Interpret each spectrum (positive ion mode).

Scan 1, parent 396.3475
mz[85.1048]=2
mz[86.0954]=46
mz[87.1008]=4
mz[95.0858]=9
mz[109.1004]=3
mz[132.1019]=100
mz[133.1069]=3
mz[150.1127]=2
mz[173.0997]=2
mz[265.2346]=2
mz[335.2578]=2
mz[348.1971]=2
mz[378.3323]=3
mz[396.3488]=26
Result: Level 3: C24H45NO3 | [M+H]+ | FA 18:1 amide of leucine or isomer. The chain is known only by its carbons and double bonds. Compound class: N-acyl amide. Observed at 458 s.
Peak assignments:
396.3488 precursor
132.1019 C6H14NO2+
109.1004 C8H13+
95.0858 C7H11+
86.0954 C5H12N+

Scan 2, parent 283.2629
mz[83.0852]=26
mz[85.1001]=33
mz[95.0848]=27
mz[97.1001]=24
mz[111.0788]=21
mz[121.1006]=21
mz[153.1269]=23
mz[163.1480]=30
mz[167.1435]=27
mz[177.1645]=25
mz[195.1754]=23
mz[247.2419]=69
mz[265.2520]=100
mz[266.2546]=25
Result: Composition C18H35O2+; not identified further. (p = 1.00). Observed at 388 s.
Peak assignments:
265.2520 C18H33O+ (H2O lost)
247.2419 C18H31+ (2 H2O lost)
167.1435 C11H19O+
153.1269 C10H17O+
121.1006 C9H13+
97.1001 C7H13+
95.0848 C7H11+
85.1001 C6H13+
83.0852 C6H11+

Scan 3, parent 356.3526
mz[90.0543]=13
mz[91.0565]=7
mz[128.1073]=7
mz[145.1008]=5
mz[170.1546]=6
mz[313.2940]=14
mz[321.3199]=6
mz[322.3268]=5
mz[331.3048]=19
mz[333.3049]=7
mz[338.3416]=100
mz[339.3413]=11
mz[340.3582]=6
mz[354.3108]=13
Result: Composition C22H46NO2+; not identified further. (p = 0.98). Observed at 425 s.
Peak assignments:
338.3416 C22H44NO+ (H2O lost)
170.1546 C10H20NO+
128.1073 C7H14NO+
90.0543 C3H8NO2+

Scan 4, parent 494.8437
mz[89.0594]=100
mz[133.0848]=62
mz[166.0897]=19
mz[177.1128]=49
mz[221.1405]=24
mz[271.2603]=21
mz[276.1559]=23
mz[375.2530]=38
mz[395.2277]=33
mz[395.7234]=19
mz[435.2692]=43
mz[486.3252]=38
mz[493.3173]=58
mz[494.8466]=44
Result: No annotation. Observed at 405 s.

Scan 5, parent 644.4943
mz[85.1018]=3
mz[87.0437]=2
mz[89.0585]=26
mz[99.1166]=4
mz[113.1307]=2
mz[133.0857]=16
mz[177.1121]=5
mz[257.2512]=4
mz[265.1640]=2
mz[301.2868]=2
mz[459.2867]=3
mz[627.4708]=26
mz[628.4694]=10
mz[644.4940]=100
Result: Likely formula C32H66O11 ([M+NH4]+, ion C32H70NO11+). Likely class: Organooxygen compounds. (p = 0.95). Observed at 393 s.
Structure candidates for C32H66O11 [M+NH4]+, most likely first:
CCCCCCCCCCCCOCCOCCOCCOCCOCCOCCOCCOCCOCCOCCO (0.51)
none of these (0.49)
Peak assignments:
644.4940 precursor
301.2868 C22H37+
265.1640 C12H25O6+
177.1121 C8H17O4+
133.0857 C6H13O3+
99.1166 C7H15+
89.0585 C4H9O2+
87.0437 C4H7O2+
85.1018 C6H13+

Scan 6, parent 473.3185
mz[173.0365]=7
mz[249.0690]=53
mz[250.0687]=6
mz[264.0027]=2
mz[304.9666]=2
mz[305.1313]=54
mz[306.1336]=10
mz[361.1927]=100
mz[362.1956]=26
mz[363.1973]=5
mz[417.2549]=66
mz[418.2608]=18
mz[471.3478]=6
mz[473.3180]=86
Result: Likely formula C29H45O3P ([M+H]+, ion C29H46O3P+). Likely class: Benzene and substituted derivatives. (p = 0.93). Observed at 501 s.
Structure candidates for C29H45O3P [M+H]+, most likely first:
CC(C)(C)c1ccc(OP(C)(=O)Oc2ccc(C(C)(C)C)cc2C(C)(C)C)c(C(C)(C)C)c1 (0.25)
bis(2,4-ditert-butylphenyl) methyl phosphite, COP(Oc1ccc(C(C)(C)C)cc1C(C)(C)C)Oc1ccc(C(C)(C)C)cc1C(C)(C)C (0.14)
Cc1cc(C(C)(C)C)c(OP(O)Oc2ccc(C(C)(C)C)cc2C(C)(C)C)c(C(C)(C)C)c1 (0.11)
none of these (0.50)
Peak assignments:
473.3180 precursor
417.2549 C25H38O3P+ (C4H8 lost)
361.1927 C21H30O3P+
305.1313 C17H22O3P+
173.0365 C7H10O3P+

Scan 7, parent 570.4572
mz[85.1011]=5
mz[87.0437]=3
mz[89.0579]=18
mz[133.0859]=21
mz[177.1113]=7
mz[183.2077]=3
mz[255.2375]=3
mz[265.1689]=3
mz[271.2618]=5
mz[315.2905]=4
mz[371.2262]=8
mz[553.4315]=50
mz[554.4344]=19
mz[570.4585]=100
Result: Likely formula C29H60O9 ([M+NH4]+, ion C29H64NO9+). Likely class: Organooxygen compounds. (p = 0.95). Observed at 414 s.
Structure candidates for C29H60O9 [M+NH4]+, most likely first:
CCCCCCCCCCCCCOCCOCCOCCOCCOCCOCCOCCOCCO (0.33)
CC(C)CCCCCCCCCCOCCOCCOCCOCCOCCOCCOCCOCCO (0.07)
none of these (0.60)
Peak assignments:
570.4585 precursor
553.4315 C29H61O9+ (NH3 lost)
371.2262 C16H35O9+
271.2618 C17H35O2+
177.1113 C8H17O4+
133.0859 C6H13O3+
87.0437 C4H7O2+
85.1011 C6H13+

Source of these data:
Organism: Homo sapiens
Acquired on: maXis
Preparation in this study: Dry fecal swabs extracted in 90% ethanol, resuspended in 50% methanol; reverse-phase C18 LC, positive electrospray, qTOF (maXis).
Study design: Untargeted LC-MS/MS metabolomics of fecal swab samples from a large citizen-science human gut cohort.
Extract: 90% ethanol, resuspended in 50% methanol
Clinical group: healthy
Material: feces
Project: AmericanGut3K dataset
